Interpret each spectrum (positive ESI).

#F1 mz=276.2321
95.0496 (100, C6H7O+), 95.0859 (21, C7H11+), 107.0859 (18, C8H11+), 109.0651 (20, C7H9O+), 109.1014 (20, C8H13+), 121.1013 (29), 135.1169 (19, C10H15+), 161.1325 (19, C12H17+), 217.1591 (29, C15H21O+ (loss of C3H9N)), 217.1949 (53, C16H25+ (loss of C2H5NO))
Call: Best ion formula, uncertain: C18H30NO+. (p = 0.82). Elutes at 8.0 min.

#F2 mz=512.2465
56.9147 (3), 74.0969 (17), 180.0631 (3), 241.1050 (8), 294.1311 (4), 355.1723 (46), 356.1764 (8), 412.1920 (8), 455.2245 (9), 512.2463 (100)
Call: Unassigned. Elutes at 8.0 min.

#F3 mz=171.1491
57.0342 (55, C3H5O+), 72.0450 (93, C3H6NO+ (loss of C6H13N)), 83.0860 (21, C6H11+ (loss of C3H8N2O)), 89.0714 (100, C3H9N2O+ (loss of C6H10)), 122.0194 (19), 132.0807 (24), 146.0811 (32), 149.9405 (28), 150.0140 (30), 171.1491 (83, C9H19N2O+ (precursor))
Call: C9H19N2O+; most likely C9H18N2O as [M+H]+. No structure assigned. (p = 0.93). Elutes at 8.1 min.

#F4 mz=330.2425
81.0704 (25, C6H9+), 95.0859 (33, C7H11+), 109.1012 (26, C8H13+), 119.0857 (26, C9H11+), 173.1323 (35, C13H17+), 243.2105 (69, C18H27+ (loss of C3H5NO2)), 269.1898 (42, C19H25O+ (loss of C2H7NO)), 271.2053 (100, C19H27O+ (loss of C2H5NO)), 272.2083 (26), 287.2002 (43, C19H27O2+ (loss of C2H5N))
Call: The ion is C21H32NO2+. (p = 0.94). Elutes at 8.1 min.

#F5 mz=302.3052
57.0706 (6, C4H9+), 70.0657 (8), 71.0862 (5, C5H11+), 88.0762 (16), 95.0858 (5, C7H11+), 106.0866 (12), 187.1485 (5), 243.2104 (10), 284.2946 (8, C18H38NO+ (loss of H2O)), 302.3049 (100, C18H40NO2+ (precursor))
Call: The ion is C18H40NO2+. (p = 1.00). Elutes at 8.1 min.

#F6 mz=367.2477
74.0970 (86), 121.1014 (35), 147.1167 (40, C11H15+), 173.1324 (31, C13H17+), 243.2104 (33, C18H27+), 271.2053 (70, C19H27O+ (loss of C2H8O4)), 289.2160 (100, C19H29O2+ (loss of C2H6O3)), 311.1975 (31), 329.2088 (43), 352.2242 (38, C20H32O5+•)
Call: C21H35O5+; most likely C21H34O5 as [M+H]+. No structure assigned. (p = 0.97). Elutes at 8.1 min.

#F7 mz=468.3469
57.0705 (26, C4H9+), 69.0705 (100, C5H9+), 74.0970 (57), 83.0859 (27, C6H11+), 109.1019 (12, C8H13+), 173.0959 (61, C12H13O+), 189.0908 (35, C12H13O2+), 267.1741 (28, C19H23O+), 283.1679 (11), 411.2120 (24)
Call: The ion is C30H46NO3+. (p = 0.97). Elutes at 8.1 min.

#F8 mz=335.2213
105.0701 (32, C8H9+), 133.1012 (87), 145.1014 (24, C11H13+), 147.1168 (30, C11H15+), 159.1168 (37, C12H15+), 173.1323 (25, C13H17+), 213.1635 (23, C16H21+), 257.1896 (50, C18H25O+ (loss of C2H6O3)), 275.2003 (100, C18H27O2+ (loss of C2H4O2)), 276.2039 (23)
Call: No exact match. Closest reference: 5-(4-acetyloxy-3-hydroxy-2,5,5,8a-tetramethyl-3,4,4a,6,7,8-hexahydronaphthalen-1-yl)-3-methylpentanoic acid, CC(=O)OC1C(O)C(C)=C(CCC(C)CC(=O)O)C2(C)CCCC(C)(C)C12 ([M+H-H2O]+ 363.2530), shifted by -28.0313 (-C2H4). Ion formula C20H31O4+. The link is tentative. Elutes at 8.1 min.

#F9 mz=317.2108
119.0857 (27, C9H11+), 131.0855 (25, C10H11+), 145.1011 (100, C11H13+), 159.1168 (49, C12H15+), 173.1325 (25, C13H17+), 205.1221 (30, C13H17O2+), 229.1950 (25, C17H25+ (loss of C3H4O3)), 239.1791 (31, C18H23+ (loss of C2H6O3)), 257.1897 (94, C18H25O+ (loss of C2H4O2)), 275.1639 (38, C17H23O3+ (loss of C3H6))
Call: The ion is C20H29O3+. (p = 1.00). Elutes at 8.1 min.

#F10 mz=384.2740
121.1012 (22), 147.1166 (23, C11H15+), 159.1167 (21, C12H15+), 163.1116 (48, C11H15O+), 173.1322 (18, C13H17+), 207.1376 (18, C13H19O2+), 243.2105 (31, C18H27+), 271.2053 (70, C19H27O+), 289.2158 (100, C19H29O2+ (loss of C2H9NO3)), 290.2192 (22)
Call: C21H38NO5+; most likely C21H34O5 as [M+NH4]+. No structure assigned. (p = 0.99). Elutes at 8.1 min.

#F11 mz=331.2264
95.0858 (24, C7H11+), 109.1014 (24, C8H13+), 145.1013 (27, C11H13+), 159.1166 (23, C12H15+), 173.1324 (49, C13H17+), 243.2109 (27, C18H27+ (loss of C3H4O3)), 253.1946 (42, C19H25+ (loss of C2H6O3)), 271.2051 (100, C19H27O+ (loss of C2H4O2)), 272.2083 (25), 331.2280 (24, C21H31O3+ (precursor))
Call: The ion is C21H31O3+. (p = 1.00). Elutes at 8.1 min.

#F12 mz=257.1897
81.0704 (35, C6H9+), 131.0856 (35, C10H11+), 145.1012 (59, C11H13+), 157.1012 (83, C12H13+), 159.1168 (59, C12H15+ (loss of C6H10O)), 171.1168 (63, C13H15+ (loss of C5H10O)), 173.1325 (81, C13H17+ (loss of C5H8O)), 213.1638 (56, C16H21+ (loss of C2H4O)), 239.1794 (31, C18H23+ (loss of H2O)), 257.1899 (100, C18H25O+ (precursor))
Call: The ion is C18H25O+. (p = 1.00) Co-elutes with F8, which gives this ion as a fragment: possibly formed in the source. Elutes at 8.1 min.

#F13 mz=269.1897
81.0704 (14, C6H9+), 99.0808 (10, C6H11O+), 157.1012 (10, C12H13+), 171.1167 (29, C13H15+ (loss of C6H10O)), 183.1168 (22, C14H15+ (loss of C5H10O)), 185.1324 (22, C14H17+ (loss of C5H8O)), 209.1323 (13, C16H17+ (loss of C3H8O)), 225.1637 (17, C17H21+ (loss of C2H4O)), 251.1792 (17, C19H23+ (loss of H2O)), 269.1897 (100, C19H25O+ (precursor))
Call: The ion is C19H25O+. (p = 1.00). Elutes at 8.1 min.

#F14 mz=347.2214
97.1016 (25, C7H13+), 133.1012 (36), 145.1011 (42, C11H13+), 147.1167 (57, C11H15+), 159.1167 (28, C12H15+), 171.1167 (24, C13H15+), 173.1324 (38, C13H17+), 269.1897 (44, C19H25O+ (loss of C2H6O3)), 287.2002 (100, C19H27O2+ (loss of C2H4O2)), 289.2155 (29, C19H29O2+ (loss of C2H2O2))
Call: The ion is C21H31O4+. (p = 1.00). Elutes at 8.2 min.

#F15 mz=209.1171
93.0705 (2), 107.0858 (5, C8H11+), 121.0650 (2), 121.1012 (5), 123.0807 (2), 131.0857 (5, C10H11+ (loss of C2H6O3)), 149.0961 (100, C10H13O+ (loss of C2H4O2)), 150.0994 (12), 153.0910 (2), 209.1159 (11, C12H17O3+ (precursor))
Call: The ion is C12H17O3+. (p = 0.99). Elutes at 8.2 min.

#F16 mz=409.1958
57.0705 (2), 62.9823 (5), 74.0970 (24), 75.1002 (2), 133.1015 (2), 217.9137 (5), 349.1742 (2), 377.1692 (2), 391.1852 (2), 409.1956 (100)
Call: Unknown. Elutes at 8.2 min.

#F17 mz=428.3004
69.0705 (15, C5H9+), 74.0970 (100), 99.0807 (13, C6H11O+), 145.1011 (13, C11H13+), 147.1168 (17, C11H15+), 149.0960 (30, C10H13O+), 173.1327 (25, C13H17+), 183.1168 (13, C14H15+), 269.1902 (35), 287.2001 (19)
Call: The ion is C23H42NO6+. (p = 0.98). Elutes at 8.2 min.

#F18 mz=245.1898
81.0704 (26, C6H9+), 99.0808 (23, C6H11O+), 119.0859 (29, C9H11+), 124.0870 (67), 145.1013 (29, C11H13+), 147.1169 (100, C11H15+ (loss of C6H10O)), 159.1166 (51, C12H15+ (loss of C5H10O)), 185.1329 (48, C14H17+ (loss of C3H8O)), 227.1801 (24, C17H23+ (loss of H2O)), 245.1898 (99, C17H25O+ (precursor))
Call: The ion is C17H25O+. (p = 1.00). Elutes at 8.2 min.

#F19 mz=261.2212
85.0653 (29, C5H9O+), 95.0859 (62, C7H11+), 107.0858 (36, C8H11+), 109.1013 (47, C8H13+), 121.1013 (37), 147.1168 (29, C11H15+), 187.1477 (34, C14H19+ (loss of C4H10O)), 203.1795 (35, C15H23+ (loss of C3H6O)), 243.2104 (66, C18H27+ (loss of H2O)), 261.2208 (100, C18H29O+ (precursor))
Call: The ion is C18H29O+. (p = 1.00). Elutes at 8.2 min.

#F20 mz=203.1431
69.0705 (74, C5H9+), 95.0495 (34, C6H7O+), 105.0702 (32, C8H9+ (loss of C6H10O)), 119.0856 (43, C9H11+ (loss of C5H8O)), 133.1012 (31), 145.1013 (32, C11H13+ (loss of C3H6O)), 157.1012 (52, C12H13+ (loss of C2H6O)), 159.1167 (50, C12H15+ (loss of C2H4O)), 185.1326 (30, C14H17+ (loss of H2O)), 203.1429 (100, C14H19O+ (precursor))
Call: The ion is C14H19O+. (p = 1.00). Elutes at 8.2 min.

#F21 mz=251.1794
167.0857 (9, C13H11+ (loss of C6H12)), 179.0859 (4, C14H11+ (loss of C5H12)), 180.0935 (4), 181.1010 (8, C14H13+ (loss of C5H10)), 194.1090 (9), 208.1245 (10, C16H16+•), 209.0958 (5), 209.1324 (100, C16H17+ (loss of C3H6)), 210.1358 (19), 251.1794 (46, C19H23+ (precursor))
Call: The ion is C19H23+. May be an in-source fragment. (p = 1.00). Elutes at 8.3 min.

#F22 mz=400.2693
95.0859 (67, C7H11+), 107.0858 (64, C8H11+), 119.0857 (66, C9H11+), 133.1012 (87), 145.1012 (56, C11H13+), 147.1168 (56, C11H15+), 223.1325 (100, C13H19O3+), 235.1327 (77), 271.2054 (64, C19H27O+), 289.2159 (68, C19H29O2+)
Call: The ion is C21H38NO6+. (p = 0.97). Elutes at 8.3 min.

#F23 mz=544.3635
57.0706 (11, C4H9+), 74.0970 (100, C4H12N+), 75.0785 (3), 75.1005 (3), 80.9483 (3), 140.0687 (5), 186.1939 (3), 409.1959 (8), 418.9535 (3)
Call: The ion is C32H50NO6+. This ion alone may not settle the call. (p = 0.93). Elutes at 8.3 min.

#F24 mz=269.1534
171.0802 (5, C12H11O+ (loss of C6H10O)), 171.1166 (5, C13H15+ (loss of C5H6O2)), 181.1010 (7, C14H13+ (loss of C4H8O2)), 184.0883 (5), 185.1326 (3), 198.1038 (17, C14H14O+•), 199.1116 (100, C14H15O+ (loss of C4H6O)), 200.1151 (17), 241.1581 (3), 269.1537 (20, C18H21O2+ (precursor))
Call: The ion is C18H21O2+. (p = 0.96). Elutes at 8.3 min.

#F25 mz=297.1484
145.1010 (15, C11H13+), 181.1009 (14, C14H13+), 198.1042 (12, C14H14O+•), 199.1117 (100, C14H15O+ (loss of C5H6O2)), 200.1156 (16), 211.1118 (26, C15H15O+ (loss of C4H6O2)), 253.1579 (18), 253.1941 (12), 269.1533 (53, C18H21O2+ (loss of CO)), 270.1566 (15)
Call: The ion is C19H21O3+. May be an in-source fragment. (p = 1.00). Elutes at 8.3 min.

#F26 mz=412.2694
74.0970 (57), 93.0702 (6, C7H9+), 95.0858 (8, C7H11+), 105.0700 (8, C8H9+), 107.0856 (8, C8H11+), 109.1012 (9, C8H13+), 119.0853 (9, C9H11+), 121.1014 (7), 147.1168 (15, C11H15+), 356.2559 (100)
Call: The ion is C22H38NO6+. (p = 0.97). Elutes at 8.4 min.

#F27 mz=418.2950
57.0705 (17, C4H9+), 71.0861 (11, C5H11+), 74.0970 (100, C4H12N+), 75.1002 (3), 85.1016 (5, C6H13+), 133.1015 (3), 149.0233 (9, C8H5O3+), 203.1071 (4), 285.1850 (11, C19H25O2+), 286.1877 (3)
Call: The ion is C25H40NO4+. (p = 0.98). Elutes at 8.4 min.

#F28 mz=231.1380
73.0290 (15, C3H5O2+), 131.0856 (6, C10H11+), 145.1010 (6, C11H13+ (loss of C4H6O2)), 173.1324 (7, C13H17+ (loss of C2H2O2)), 174.1278 (8), 185.1325 (11, C14H17+ (loss of CH2O2)), 187.1484 (16, C14H19+ (loss of CO2)), 213.1274 (53, C15H17O+ (loss of H2O)), 214.1307 (9), 231.1380 (100, C15H19O2+ (precursor))
Call: The ion is C15H19O2+. Likely class: Prenol lipids. (p = 1.00). Elutes at 8.4 min.

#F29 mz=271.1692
88.0759 (16), 145.1013 (17, C11H13+), 159.1165 (15, C12H15+), 183.1168 (56, C14H15+ (loss of C4H8O2)), 193.1007 (21, C15H13+ (loss of C3H10O2)), 211.1118 (100, C15H15O+ (loss of C3H8O)), 212.1150 (16), 235.1477 (36, C18H19+ (loss of 2 H2O)), 253.1591 (53, C18H21O+ (loss of H2O)), 271.1686 (23, C18H23O2+ (precursor))
Call: The ion is C18H23O2+. (p = 0.98). Elutes at 8.4 min.

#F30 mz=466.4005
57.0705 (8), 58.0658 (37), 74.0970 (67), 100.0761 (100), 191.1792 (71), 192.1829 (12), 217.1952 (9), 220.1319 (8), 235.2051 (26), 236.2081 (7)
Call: Unassigned. Elutes at 8.5 min.

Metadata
Source given for the study: environmental samples
MS platform: Q Exactive HF
Preparation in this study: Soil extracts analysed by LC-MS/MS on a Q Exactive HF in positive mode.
Method: positive mode LC-MS/MS, Q Exactive HF
Material: forest soil
Setting: forest
Title: Tuebingen Forest Soil Meta-Metabolome
Keywords: Soil, Meta-Metabolome
